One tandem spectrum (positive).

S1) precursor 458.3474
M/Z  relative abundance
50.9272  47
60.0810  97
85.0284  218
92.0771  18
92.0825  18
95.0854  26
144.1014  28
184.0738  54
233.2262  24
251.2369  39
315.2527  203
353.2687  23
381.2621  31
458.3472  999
Fragments are those of a acylcarnitine. Mass fits CAR 18:1;O2, C25H47NO6, as [M+H]+. Observed at 13.5 min.
Peaks: 60.0810 C3H10N+; 85.0284 C4H5O2+; 95.0854 C7H11+; 144.1014 C7H14NO2+; 184.0738 C9H12O4+•; 233.2262 C17H29+; 251.2369 C17H31O+; 315.2527 C18H35O4+; 353.2687 C21H37O4+; 381.2621 C22H37O5+ loss of C3H11NO; 458.3472 precursor

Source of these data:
Sample origin: Homo sapiens
Preparation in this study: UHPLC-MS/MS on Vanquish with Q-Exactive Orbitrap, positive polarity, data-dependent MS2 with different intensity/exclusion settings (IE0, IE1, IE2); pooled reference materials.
Material: serum (reference material SRM 971)
Method: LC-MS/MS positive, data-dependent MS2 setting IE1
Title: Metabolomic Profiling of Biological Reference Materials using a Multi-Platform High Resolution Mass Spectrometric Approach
